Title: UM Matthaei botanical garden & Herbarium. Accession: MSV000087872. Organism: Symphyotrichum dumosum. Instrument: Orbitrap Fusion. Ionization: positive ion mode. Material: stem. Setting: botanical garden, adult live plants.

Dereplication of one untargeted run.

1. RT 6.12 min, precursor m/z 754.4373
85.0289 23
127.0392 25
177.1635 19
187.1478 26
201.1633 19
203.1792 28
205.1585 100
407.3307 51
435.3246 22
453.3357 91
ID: C39H64NO13+; most likely C39H60O13 as [M+NH4]+. No structure assigned. Class: Prenol lipids. Confidence 0.99.
Fragment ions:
- 453.3357 = C30H45O3+
- 435.3246 = C30H43O2+
- 407.3307 = C29H43O+
- 205.1585 = C14H21O+
- 203.1792 = C15H23+
- 201.1633 = C15H21+
- 187.1478 = C14H19+
- 177.1635 = C13H21+
- 127.0392 = C6H7O3+
- 85.0289 = C4H5O2+

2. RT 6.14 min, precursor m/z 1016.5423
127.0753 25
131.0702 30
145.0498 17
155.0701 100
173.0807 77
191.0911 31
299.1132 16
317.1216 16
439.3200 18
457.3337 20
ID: Composition C50H82NO20+; not identified further. Confidence 0.98.
Fragment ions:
- 439.3200 = C29H43O3+
- 317.1216 = C24H15N+•
- 299.1132 = C14H19O7+
- 191.0911 = C8H15O5+
- 173.0807 = C8H13O4+
- 155.0701 = C8H11O3+
- 145.0498 = C6H9O4+
- 131.0702 = C6H11O3+
- 127.0753 = C7H11O2+

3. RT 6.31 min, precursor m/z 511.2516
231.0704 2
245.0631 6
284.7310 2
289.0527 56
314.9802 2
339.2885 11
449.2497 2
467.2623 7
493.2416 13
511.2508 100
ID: C24H40NaO10+; most likely C24H40O10 as [M+Na]+. No structure assigned. Confidence 0.96.
Fragment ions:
- 511.2508 = precursor
- 493.2416 = C24H38NaO9+ (loss of H2O)
- 467.2623 = C23H40NaO8+ (loss of CO2)
- 449.2497 = C23H38NaO7+ (loss of CH2O3)
- 289.0527 = C9H14NaO9+
- 245.0631 = C8H14NaO7+

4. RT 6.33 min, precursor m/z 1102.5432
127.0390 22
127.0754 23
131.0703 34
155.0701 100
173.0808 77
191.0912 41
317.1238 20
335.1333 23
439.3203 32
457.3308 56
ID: C53H84NO23+; most likely C53H80O23 as [M+NH4]+. No structure assigned. Confidence 0.96.
Fragment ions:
- 457.3308 = C29H45O4+
- 439.3203 = C29H43O3+
- 335.1333 = C14H23O9+
- 317.1238 = C14H21O8+
- 191.0912 = C8H15O5+
- 173.0808 = C8H13O4+
- 155.0701 = C8H11O3+
- 131.0703 = C6H11O3+
- 127.0754 = C7H11O2+
- 127.0390 = C6H7O3+

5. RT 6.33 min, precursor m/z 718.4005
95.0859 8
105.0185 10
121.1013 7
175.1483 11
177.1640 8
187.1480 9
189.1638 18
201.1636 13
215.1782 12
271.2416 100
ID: C35H60NO14+; most likely C35H56O14 as [M+NH4]+. No structure assigned. Class: Prenol lipids. Confidence 0.99.
Fragment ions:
- 271.2416 = C20H31+
- 201.1636 = C15H21+
- 189.1638 = C14H21+
- 187.1480 = C14H19+
- 177.1640 = C13H21+
- 175.1483 = C13H19+
- 121.1013 = C9H13+
- 105.0185 = C3H5O4+
- 95.0859 = C7H11+

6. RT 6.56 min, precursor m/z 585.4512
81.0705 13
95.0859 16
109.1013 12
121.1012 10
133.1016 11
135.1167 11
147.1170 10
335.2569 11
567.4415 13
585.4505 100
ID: Composition C37H61O5+; not identified further. Confidence 0.96.
Fragment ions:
- 585.4505 = precursor
- 567.4415 = C37H59O4+ (loss of H2O)
- 335.2569 = C21H35O3+
- 147.1170 = C11H15+
- 135.1167 = C10H15+
- 133.1016 = C10H13+
- 121.1012 = C9H13+
- 109.1013 = C8H13+
- 95.0859 = C7H11+
- 81.0705 = C6H9+

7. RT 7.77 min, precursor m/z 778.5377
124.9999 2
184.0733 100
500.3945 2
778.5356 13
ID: C44H77NO8P+; most likely C44H76NO8P as [M+H]+. No structure assigned. Class: Glycerophospholipids. Confidence 0.96.
Fragment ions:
- 778.5356 = precursor
- 184.0733 = C5H15NO4P+
